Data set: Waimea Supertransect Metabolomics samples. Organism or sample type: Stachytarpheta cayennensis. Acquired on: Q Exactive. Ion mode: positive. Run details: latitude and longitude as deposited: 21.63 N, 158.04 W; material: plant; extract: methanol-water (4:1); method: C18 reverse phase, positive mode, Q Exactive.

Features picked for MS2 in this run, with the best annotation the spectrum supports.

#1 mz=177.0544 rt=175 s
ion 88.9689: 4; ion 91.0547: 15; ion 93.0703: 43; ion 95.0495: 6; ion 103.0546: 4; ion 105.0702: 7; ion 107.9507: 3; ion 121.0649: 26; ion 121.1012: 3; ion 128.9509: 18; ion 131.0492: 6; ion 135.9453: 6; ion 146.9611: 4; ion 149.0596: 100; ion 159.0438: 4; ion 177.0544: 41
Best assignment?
Composition C10H9O3+; not identified further. Confidence 1.00.
Fragment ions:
m/z 177.0544 precursor
m/z 149.0596 C9H9O2+
m/z 131.0492 C9H7O+
m/z 121.0649 C8H9O+
m/z 105.0702 C8H9+
m/z 95.0495 C6H7O+
m/z 93.0703 C7H9+
m/z 91.0547 C7H7+

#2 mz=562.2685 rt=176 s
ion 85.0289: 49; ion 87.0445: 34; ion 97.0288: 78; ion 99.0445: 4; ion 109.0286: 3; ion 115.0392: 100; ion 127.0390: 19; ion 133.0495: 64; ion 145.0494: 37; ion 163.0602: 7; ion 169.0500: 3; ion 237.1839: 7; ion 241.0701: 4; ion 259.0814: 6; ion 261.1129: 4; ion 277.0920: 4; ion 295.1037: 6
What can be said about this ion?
C22H44NO15+; most likely C22H40O15 as [M+NH4]+. No structure assigned. Confidence 0.99.
Fragment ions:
m/z 277.0920 C11H17O8+
m/z 259.0814 C11H15O7+
m/z 163.0602 C6H11O5+
m/z 145.0494 C6H9O4+
m/z 133.0495 C5H9O4+
m/z 127.0390 C6H7O3+
m/z 115.0392 C5H7O3+
m/z 99.0445 C5H7O2+
m/z 97.0288 C5H5O2+
m/z 87.0445 C4H7O2+
m/z 85.0289 C4H5O2+

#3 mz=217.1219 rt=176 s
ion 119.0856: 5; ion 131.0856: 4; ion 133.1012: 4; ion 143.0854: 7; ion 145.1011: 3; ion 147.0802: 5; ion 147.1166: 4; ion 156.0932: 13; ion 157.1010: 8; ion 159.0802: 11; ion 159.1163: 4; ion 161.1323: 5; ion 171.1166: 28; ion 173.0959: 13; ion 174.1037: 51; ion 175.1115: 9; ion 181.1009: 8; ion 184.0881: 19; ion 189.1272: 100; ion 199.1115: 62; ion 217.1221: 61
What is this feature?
Composition C14H17O2+; not identified further. Confidence 1.00.
Fragment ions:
m/z 217.1221 precursor
m/z 199.1115 C14H15O+
m/z 189.1272 C13H17O+
m/z 184.0881 C13H12O+•
m/z 181.1009 C14H13+
m/z 175.1115 C12H15O+
m/z 174.1037 C12H14O+•
m/z 173.0959 C12H13O+
m/z 171.1166 C13H15+
m/z 161.1323 C12H17+
m/z 159.0802 C11H11O+
m/z 157.1010 C12H13+
m/z 156.0932 C12H12+•
m/z 147.0802 C10H11O+
m/z 143.0854 C11H11+
m/z 131.0856 C10H11+
m/z 119.0856 C9H11+

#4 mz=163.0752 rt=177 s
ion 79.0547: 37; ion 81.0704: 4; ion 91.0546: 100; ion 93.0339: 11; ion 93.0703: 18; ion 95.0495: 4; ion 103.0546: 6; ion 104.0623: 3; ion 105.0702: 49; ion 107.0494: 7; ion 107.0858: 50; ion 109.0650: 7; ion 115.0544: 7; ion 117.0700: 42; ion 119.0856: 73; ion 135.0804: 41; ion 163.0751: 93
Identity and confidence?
Composition C10H11O2+; not identified further. May be an in-source fragment. Confidence 1.00.
Fragment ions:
m/z 163.0751 precursor
m/z 135.0804 C9H11O+
m/z 119.0856 C9H11+
m/z 117.0700 C9H9+
m/z 115.0544 C9H7+
m/z 109.0650 C7H9O+
m/z 107.0858 C8H11+
m/z 107.0494 C7H7O+
m/z 105.0702 C8H9+
m/z 103.0546 C8H7+
m/z 95.0495 C6H7O+
m/z 93.0703 C7H9+
m/z 93.0339 C6H5O+
m/z 91.0546 C7H7+
m/z 81.0704 C6H9+
m/z 79.0547 C6H7+

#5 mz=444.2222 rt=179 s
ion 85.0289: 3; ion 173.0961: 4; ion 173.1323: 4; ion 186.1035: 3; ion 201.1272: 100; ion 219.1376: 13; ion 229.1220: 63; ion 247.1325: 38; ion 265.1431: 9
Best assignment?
C21H34NO9+; most likely C21H30O9 as [M+NH4]+. No structure assigned. Confidence 0.99.
Fragment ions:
m/z 265.1431 C15H21O4+
m/z 247.1325 C15H19O3+
m/z 229.1220 C15H17O2+
m/z 219.1376 C14H19O2+
m/z 201.1272 C14H17O+

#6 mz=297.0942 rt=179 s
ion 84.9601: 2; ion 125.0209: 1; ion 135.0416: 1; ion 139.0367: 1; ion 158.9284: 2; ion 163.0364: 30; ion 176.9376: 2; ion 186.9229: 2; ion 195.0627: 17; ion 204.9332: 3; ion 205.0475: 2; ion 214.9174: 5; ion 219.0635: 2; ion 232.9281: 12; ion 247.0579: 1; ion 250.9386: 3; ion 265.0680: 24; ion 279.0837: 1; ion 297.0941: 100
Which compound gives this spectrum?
C12H18NaO7+; most likely C12H18O7 as [M+Na]+. No structure assigned. Confidence 0.99.
Fragment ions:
m/z 297.0941 precursor
m/z 279.0837 C12H16NaO6+
m/z 265.0680 C11H14NaO6+
m/z 219.0635 C10H12NaO4+
m/z 205.0475 C9H10NaO4+
m/z 195.0627 C8H12NaO4+
m/z 163.0364 C7H8NaO3+
m/z 139.0367 C5H8NaO3+

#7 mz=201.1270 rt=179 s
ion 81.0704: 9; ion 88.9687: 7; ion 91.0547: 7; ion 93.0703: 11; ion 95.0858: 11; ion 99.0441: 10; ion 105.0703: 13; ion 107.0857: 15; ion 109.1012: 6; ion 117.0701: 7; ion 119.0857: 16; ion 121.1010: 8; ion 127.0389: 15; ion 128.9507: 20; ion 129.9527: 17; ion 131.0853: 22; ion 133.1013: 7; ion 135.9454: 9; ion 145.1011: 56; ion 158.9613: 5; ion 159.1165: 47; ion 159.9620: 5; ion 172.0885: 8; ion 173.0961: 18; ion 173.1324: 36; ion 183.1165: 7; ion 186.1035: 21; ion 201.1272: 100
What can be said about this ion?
Composition C14H17O+; not identified further. Confidence 0.99.
Fragment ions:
m/z 201.1272 precursor
m/z 186.1035 C13H14O+•
m/z 183.1165 C14H15+
m/z 173.1324 C13H17+
m/z 173.0961 C12H13O+
m/z 172.0885 C12H12O+•
m/z 159.1165 C12H15+
m/z 145.1011 C11H13+
m/z 133.1013 C10H13+
m/z 131.0853 C10H11+
m/z 121.1010 C9H13+
m/z 119.0857 C9H11+
m/z 117.0701 C9H9+
m/z 109.1012 C8H13+
m/z 107.0857 C8H11+
m/z 105.0703 C8H9+
m/z 95.0858 C7H11+
m/z 93.0703 C7H9+
m/z 91.0547 C7H7+
m/z 81.0704 C6H9+

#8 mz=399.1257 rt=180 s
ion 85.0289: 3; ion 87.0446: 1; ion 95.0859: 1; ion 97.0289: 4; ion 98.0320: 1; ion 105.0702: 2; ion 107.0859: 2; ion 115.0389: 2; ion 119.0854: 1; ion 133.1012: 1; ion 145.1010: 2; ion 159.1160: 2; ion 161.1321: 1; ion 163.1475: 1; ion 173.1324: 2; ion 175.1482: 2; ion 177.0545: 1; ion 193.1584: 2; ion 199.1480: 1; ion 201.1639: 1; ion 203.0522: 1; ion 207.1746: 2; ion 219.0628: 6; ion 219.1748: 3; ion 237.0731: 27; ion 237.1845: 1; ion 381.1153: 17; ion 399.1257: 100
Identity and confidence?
C16H24NaO10+; most likely C16H24O10 as [M+Na]+. No structure assigned. Confidence 0.98.
Fragment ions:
m/z 399.1257 precursor
m/z 381.1153 C16H22NaO9+
m/z 237.0731 C10H14NaO5+
m/z 219.0628 C10H12NaO4+
m/z 203.0522 C6H12NaO6+
m/z 193.1584 C13H21O+
m/z 177.0545 C10H9O3+
m/z 175.1482 C13H19+
m/z 173.1324 C13H17+
m/z 159.1160 C12H15+
m/z 145.1010 C11H13+
m/z 119.0854 C9H11+
m/z 115.0389 C5H7O3+
m/z 107.0859 C8H11+
m/z 105.0702 C8H9+
m/z 97.0289 C5H5O2+
m/z 95.0859 C7H11+
m/z 87.0446 C4H7O2+
m/z 85.0289 C4H5O2+

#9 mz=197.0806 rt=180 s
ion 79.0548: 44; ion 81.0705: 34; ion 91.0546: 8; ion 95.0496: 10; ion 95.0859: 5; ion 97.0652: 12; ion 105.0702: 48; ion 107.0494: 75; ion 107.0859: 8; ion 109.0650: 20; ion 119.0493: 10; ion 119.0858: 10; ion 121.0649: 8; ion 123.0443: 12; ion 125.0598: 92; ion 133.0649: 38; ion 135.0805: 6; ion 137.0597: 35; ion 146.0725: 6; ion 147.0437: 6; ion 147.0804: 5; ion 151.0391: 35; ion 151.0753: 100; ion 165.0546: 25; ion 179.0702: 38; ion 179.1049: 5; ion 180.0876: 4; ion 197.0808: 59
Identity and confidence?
C10H13O4+; most likely C10H12O4 as [M+H]+. No structure assigned. Confidence 0.82.
Fragment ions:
m/z 197.0808 precursor
m/z 179.0702 C10H11O3+
m/z 165.0546 C9H9O3+
m/z 151.0753 C9H11O2+
m/z 151.0391 C8H7O3+
m/z 147.0437 C9H7O2+
m/z 137.0597 C8H9O2+
m/z 135.0805 C9H11O+
m/z 133.0649 C9H9O+
m/z 125.0598 C7H9O2+
m/z 123.0443 C7H7O2+
m/z 121.0649 C8H9O+
m/z 119.0858 C9H11+
m/z 119.0493 C8H7O+
m/z 109.0650 C7H9O+
m/z 107.0859 C8H11+
m/z 107.0494 C7H7O+
m/z 105.0702 C8H9+
m/z 97.0652 C6H9O+
m/z 95.0859 C7H11+
m/z 95.0496 C6H7O+
m/z 91.0546 C7H7+
m/z 81.0705 C6H9+
m/z 79.0548 C6H7+

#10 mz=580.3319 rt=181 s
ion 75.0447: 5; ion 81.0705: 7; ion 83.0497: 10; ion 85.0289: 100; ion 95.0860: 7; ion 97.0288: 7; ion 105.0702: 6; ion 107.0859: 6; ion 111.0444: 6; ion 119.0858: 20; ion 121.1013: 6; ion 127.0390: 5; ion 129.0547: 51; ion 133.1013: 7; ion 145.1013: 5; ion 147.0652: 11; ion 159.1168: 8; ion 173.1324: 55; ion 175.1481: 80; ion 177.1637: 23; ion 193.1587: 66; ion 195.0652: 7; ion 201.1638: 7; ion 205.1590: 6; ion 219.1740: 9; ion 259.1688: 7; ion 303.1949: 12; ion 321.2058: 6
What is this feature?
C27H50NO12+; most likely C27H46O12 as [M+NH4]+. No structure assigned. Confidence 0.99.
Fragment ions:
m/z 303.1949 C19H27O3+
m/z 259.1688 C17H23O2+
m/z 219.1740 C15H23O+
m/z 205.1590 C14H21O+
m/z 201.1638 C15H21+
m/z 195.0652 C10H11O4+
m/z 193.1587 C13H21O+
m/z 177.1637 C13H21+
m/z 175.1481 C13H19+
m/z 173.1324 C13H17+
m/z 159.1168 C12H15+
m/z 147.0652 C6H11O4+
m/z 145.1013 C11H13+
m/z 133.1013 C10H13+
m/z 129.0547 C6H9O3+
m/z 127.0390 C6H7O3+
m/z 121.1013 C9H13+
m/z 119.0858 C9H11+
m/z 111.0444 C6H7O2+
m/z 107.0859 C8H11+
m/z 105.0702 C8H9+
m/z 97.0288 C5H5O2+
m/z 95.0860 C7H11+
m/z 85.0289 C4H5O2+
m/z 83.0497 C5H7O+
m/z 81.0705 C6H9+
m/z 75.0447 C3H7O2+

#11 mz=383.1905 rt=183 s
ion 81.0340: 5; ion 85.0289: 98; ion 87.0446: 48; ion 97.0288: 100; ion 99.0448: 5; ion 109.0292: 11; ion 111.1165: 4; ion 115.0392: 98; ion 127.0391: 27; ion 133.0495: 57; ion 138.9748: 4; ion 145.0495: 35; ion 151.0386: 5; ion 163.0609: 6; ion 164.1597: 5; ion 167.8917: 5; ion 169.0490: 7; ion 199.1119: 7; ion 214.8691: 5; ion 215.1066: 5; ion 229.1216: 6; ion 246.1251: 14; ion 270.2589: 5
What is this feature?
C16H31O10+; most likely C16H30O10 as [M+H]+. No structure assigned. Confidence 0.96.
Fragment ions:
m/z 246.1251 C15H18O3+•
m/z 199.1119 C14H15O+
m/z 169.0490 C8H9O4+
m/z 163.0609 C6H11O5+
m/z 151.0386 C8H7O3+
m/z 145.0495 C6H9O4+
m/z 133.0495 C5H9O4+
m/z 127.0391 C6H7O3+
m/z 115.0392 C5H7O3+
m/z 109.0292 C6H5O2+
m/z 99.0448 C5H7O2+
m/z 97.0288 C5H5O2+
m/z 87.0446 C4H7O2+
m/z 85.0289 C4H5O2+
m/z 81.0340 C5H5O+

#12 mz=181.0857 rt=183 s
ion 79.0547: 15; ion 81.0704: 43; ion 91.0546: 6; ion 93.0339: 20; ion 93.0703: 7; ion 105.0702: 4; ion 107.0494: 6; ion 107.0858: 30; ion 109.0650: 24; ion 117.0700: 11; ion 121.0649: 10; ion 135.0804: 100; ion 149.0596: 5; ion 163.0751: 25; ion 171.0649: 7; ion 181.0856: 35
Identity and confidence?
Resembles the [M+H]+ spectrum of Terrein (CCCC1CC(=O)C(=O)C1=O, m/z 155.0703); the precursor differs by +C2H2. (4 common, 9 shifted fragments) Formula C10H12O3, [M+H]+. The link is tentative.
Fragment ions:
m/z 181.0856 precursor
m/z 163.0751 C10H11O2+
m/z 135.0804 C9H11O+
m/z 121.0649 C8H9O+
m/z 117.0700 C9H9+
m/z 109.0650 C7H9O+
m/z 107.0858 C8H11+
m/z 107.0494 C7H7O+
m/z 105.0702 C8H9+
m/z 93.0703 C7H9+
m/z 93.0339 C6H5O+
m/z 91.0546 C7H7+
m/z 81.0704 C6H9+
m/z 79.0547 C6H7+

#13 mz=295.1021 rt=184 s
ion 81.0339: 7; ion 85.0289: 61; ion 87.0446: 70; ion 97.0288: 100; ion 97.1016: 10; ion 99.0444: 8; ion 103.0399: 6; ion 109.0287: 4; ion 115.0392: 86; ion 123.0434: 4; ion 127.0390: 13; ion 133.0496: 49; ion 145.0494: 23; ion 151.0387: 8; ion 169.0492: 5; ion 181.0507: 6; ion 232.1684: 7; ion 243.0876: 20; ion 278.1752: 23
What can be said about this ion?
Composition C11H19O9+; not identified further. Confidence 1.00.
Fragment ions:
m/z 181.0507 C9H9O4+
m/z 169.0492 C8H9O4+
m/z 151.0387 C8H7O3+
m/z 145.0494 C6H9O4+
m/z 133.0496 C5H9O4+
m/z 127.0390 C6H7O3+
m/z 123.0434 C7H7O2+
m/z 115.0392 C5H7O3+
m/z 109.0287 C6H5O2+
m/z 103.0399 C4H7O3+
m/z 99.0444 C5H7O2+
m/z 97.1016 C7H13+
m/z 97.0288 C5H5O2+
m/z 87.0446 C4H7O2+
m/z 85.0289 C4H5O2+
m/z 81.0339 C5H5O+

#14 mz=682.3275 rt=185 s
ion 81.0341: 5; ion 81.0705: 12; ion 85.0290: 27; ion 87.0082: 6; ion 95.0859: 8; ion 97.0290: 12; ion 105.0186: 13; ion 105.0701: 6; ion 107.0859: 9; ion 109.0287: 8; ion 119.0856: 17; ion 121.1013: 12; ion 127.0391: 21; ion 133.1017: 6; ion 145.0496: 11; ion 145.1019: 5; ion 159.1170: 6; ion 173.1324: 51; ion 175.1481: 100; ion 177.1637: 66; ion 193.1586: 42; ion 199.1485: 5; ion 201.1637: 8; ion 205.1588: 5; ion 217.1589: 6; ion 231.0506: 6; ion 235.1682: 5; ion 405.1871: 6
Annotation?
Tentative composition C30H52NO16+. Confidence 0.70.
Fragment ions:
m/z 231.0506 C9H11O7+
m/z 217.1589 C15H21O+
m/z 205.1588 C14H21O+
m/z 201.1637 C15H21+
m/z 199.1485 C15H19+
m/z 193.1586 C13H21O+
m/z 177.1637 C13H21+
m/z 175.1481 C13H19+
m/z 173.1324 C13H17+
m/z 159.1170 C12H15+
m/z 145.1019 C11H13+
m/z 145.0496 C6H9O4+
m/z 133.1017 C10H13+
m/z 127.0391 C6H7O3+
m/z 121.1013 C9H13+
m/z 119.0856 C9H11+
m/z 109.0287 C6H5O2+
m/z 107.0859 C8H11+
m/z 105.0701 C8H9+
m/z 105.0186 C3H5O4+
m/z 97.0290 C5H5O2+
m/z 95.0859 C7H11+
m/z 87.0082 C3H3O3+
m/z 85.0290 C4H5O2+
m/z 81.0705 C6H9+
m/z 81.0341 C5H5O+

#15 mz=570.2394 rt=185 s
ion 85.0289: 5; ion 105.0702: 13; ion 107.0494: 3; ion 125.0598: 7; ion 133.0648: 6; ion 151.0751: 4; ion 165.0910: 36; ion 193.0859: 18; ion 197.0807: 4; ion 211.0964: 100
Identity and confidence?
C23H40NO15+; most likely C23H36O15 as [M+NH4]+. No structure assigned. Class: Prenol lipids. Confidence 0.99.
Fragment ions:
m/z 211.0964 C11H15O4+
m/z 197.0807 C10H13O4+
m/z 193.0859 C11H13O3+
m/z 165.0910 C10H13O2+
m/z 151.0751 C9H11O2+
m/z 133.0648 C9H9O+
m/z 125.0598 C7H9O2+
m/z 105.0702 C8H9+
m/z 85.0289 C4H5O2+

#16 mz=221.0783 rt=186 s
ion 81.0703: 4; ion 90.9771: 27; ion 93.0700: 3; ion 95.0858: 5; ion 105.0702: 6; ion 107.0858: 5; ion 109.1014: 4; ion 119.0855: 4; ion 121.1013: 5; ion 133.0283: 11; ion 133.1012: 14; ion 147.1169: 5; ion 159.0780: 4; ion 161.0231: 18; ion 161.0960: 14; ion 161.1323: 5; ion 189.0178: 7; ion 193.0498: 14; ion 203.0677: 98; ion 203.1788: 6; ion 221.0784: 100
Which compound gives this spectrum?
C10H14NaO4+; most likely C10H14O4 as [M+Na]+. No structure assigned. Confidence 0.97.
Fragment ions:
m/z 221.0784 precursor
m/z 203.0677 C10H12NaO3+
m/z 159.0780 C9H12NaO+
m/z 133.0283 C8H5O2+
m/z 119.0855 C9H11+
m/z 107.0858 C8H11+
m/z 105.0702 C8H9+
m/z 95.0858 C7H11+
m/z 81.0703 C6H9+

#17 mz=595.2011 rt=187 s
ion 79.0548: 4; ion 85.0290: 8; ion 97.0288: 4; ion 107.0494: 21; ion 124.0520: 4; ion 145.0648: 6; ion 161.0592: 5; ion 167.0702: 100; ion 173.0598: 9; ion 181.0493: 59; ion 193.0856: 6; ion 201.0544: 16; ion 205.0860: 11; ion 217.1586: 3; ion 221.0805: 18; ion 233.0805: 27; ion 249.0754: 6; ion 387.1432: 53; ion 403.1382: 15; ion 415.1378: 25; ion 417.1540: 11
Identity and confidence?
Composition C28H35O14+; not identified further. Confidence 1.00.
Fragment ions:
m/z 417.1540 C22H25O8+
m/z 415.1378 C22H23O8+
m/z 403.1382 C21H23O8+
m/z 387.1432 C21H23O7+
m/z 249.0754 C13H13O5+
m/z 233.0805 C13H13O4+
m/z 221.0805 C12H13O4+
m/z 205.0860 C12H13O3+
m/z 201.0544 C12H9O3+
m/z 193.0856 C11H13O3+
m/z 181.0493 C9H9O4+
m/z 173.0598 C11H9O2+
m/z 167.0702 C9H11O3+
m/z 161.0592 C10H9O2+
m/z 145.0648 C10H9O+
m/z 107.0494 C7H7O+
m/z 85.0290 C4H5O2+
m/z 79.0548 C6H7+

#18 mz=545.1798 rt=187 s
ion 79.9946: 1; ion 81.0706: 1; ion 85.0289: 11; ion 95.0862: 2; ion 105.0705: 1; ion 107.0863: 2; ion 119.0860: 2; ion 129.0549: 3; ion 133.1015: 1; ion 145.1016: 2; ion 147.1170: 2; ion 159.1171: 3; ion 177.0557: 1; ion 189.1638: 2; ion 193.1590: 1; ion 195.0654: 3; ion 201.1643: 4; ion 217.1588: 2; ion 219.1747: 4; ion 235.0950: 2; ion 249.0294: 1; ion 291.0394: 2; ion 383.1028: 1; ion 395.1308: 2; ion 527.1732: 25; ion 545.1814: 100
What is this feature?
Level 4: C22H22F2N10O5 | [M+H]+.
Fragment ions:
m/z 545.1814 precursor
m/z 527.1732 C22H21F2N10O4+
m/z 383.1028 C13H13F2N8O4+
m/z 189.1638 C14H21+
m/z 159.1171 C12H15+
m/z 147.1170 C11H15+
m/z 129.0549 C6H9O3+
m/z 95.0862 C7H11+
m/z 85.0289 C4H5O2+
m/z 81.0706 C6H9+
m/z 79.9946 CF2NO+

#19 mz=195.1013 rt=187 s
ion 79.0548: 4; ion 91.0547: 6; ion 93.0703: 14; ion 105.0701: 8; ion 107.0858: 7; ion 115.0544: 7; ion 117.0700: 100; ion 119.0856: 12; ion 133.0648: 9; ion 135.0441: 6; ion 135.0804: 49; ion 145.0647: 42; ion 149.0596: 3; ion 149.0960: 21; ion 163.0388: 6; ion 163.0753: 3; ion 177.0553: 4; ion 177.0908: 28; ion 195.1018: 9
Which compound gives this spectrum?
Composition C11H15O3+; not identified further. Confidence 1.00.
Fragment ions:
m/z 195.1018 precursor
m/z 177.0908 C11H13O2+
m/z 149.0960 C10H13O+
m/z 145.0647 C10H9O+
m/z 135.0804 C9H11O+
m/z 135.0441 C8H7O2+
m/z 133.0648 C9H9O+
m/z 119.0856 C9H11+
m/z 117.0700 C9H9+
m/z 115.0544 C9H7+
m/z 107.0858 C8H11+
m/z 105.0701 C8H9+
m/z 93.0703 C7H9+
m/z 91.0547 C7H7+

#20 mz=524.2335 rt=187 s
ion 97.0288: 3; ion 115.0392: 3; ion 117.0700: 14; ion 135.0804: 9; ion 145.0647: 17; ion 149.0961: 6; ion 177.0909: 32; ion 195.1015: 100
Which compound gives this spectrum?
C22H38NO13+; most likely C22H34O13 as [M+NH4]+. No structure assigned. Confidence 0.99.
Fragment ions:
m/z 195.1015 C11H15O3+
m/z 177.0909 C11H13O2+
m/z 149.0961 C10H13O+
m/z 145.0647 C10H9O+
m/z 135.0804 C9H11O+
m/z 117.0700 C9H9+

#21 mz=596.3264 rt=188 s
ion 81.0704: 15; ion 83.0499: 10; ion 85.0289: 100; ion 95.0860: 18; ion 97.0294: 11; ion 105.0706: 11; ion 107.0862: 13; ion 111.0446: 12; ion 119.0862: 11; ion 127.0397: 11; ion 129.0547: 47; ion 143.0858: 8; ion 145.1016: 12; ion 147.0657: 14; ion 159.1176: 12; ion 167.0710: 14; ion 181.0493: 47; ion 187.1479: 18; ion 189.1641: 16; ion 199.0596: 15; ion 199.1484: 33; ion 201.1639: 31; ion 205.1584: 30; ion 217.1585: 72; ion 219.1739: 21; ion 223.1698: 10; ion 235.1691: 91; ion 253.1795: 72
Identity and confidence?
C27H50NO13+; most likely C27H46O13 as [M+NH4]+. No structure assigned. Confidence 0.99.
Fragment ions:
m/z 253.1795 C15H25O3+
m/z 235.1691 C15H23O2+
m/z 223.1698 C14H23O2+
m/z 219.1739 C15H23O+
m/z 217.1585 C15H21O+
m/z 205.1584 C14H21O+
m/z 201.1639 C15H21+
m/z 199.1484 C15H19+
m/z 199.0596 C9H11O5+
m/z 189.1641 C14H21+
m/z 187.1479 C14H19+
m/z 181.0493 C9H9O4+
m/z 167.0710 C9H11O3+
m/z 159.1176 C12H15+
m/z 147.0657 C6H11O4+
m/z 145.1016 C11H13+
m/z 143.0858 C11H11+
m/z 129.0547 C6H9O3+
m/z 127.0397 C6H7O3+
m/z 119.0862 C9H11+
m/z 111.0446 C6H7O2+
m/z 107.0862 C8H11+
m/z 105.0706 C8H9+
m/z 97.0294 C5H5O2+
m/z 95.0860 C7H11+
m/z 85.0289 C4H5O2+
m/z 83.0499 C5H7O+
m/z 81.0704 C6H9+

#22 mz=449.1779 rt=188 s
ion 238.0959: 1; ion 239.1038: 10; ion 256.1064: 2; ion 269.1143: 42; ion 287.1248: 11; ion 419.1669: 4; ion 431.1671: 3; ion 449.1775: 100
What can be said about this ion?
C21H30NaO9+; most likely C21H30O9 as [M+Na]+. No structure assigned. Confidence 0.98.
Fragment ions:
m/z 449.1775 precursor
m/z 431.1671 C21H28NaO8+
m/z 419.1669 C20H28NaO8+
m/z 287.1248 C15H20NaO4+
m/z 269.1143 C15H18NaO3+
m/z 239.1038 C14H16NaO2+
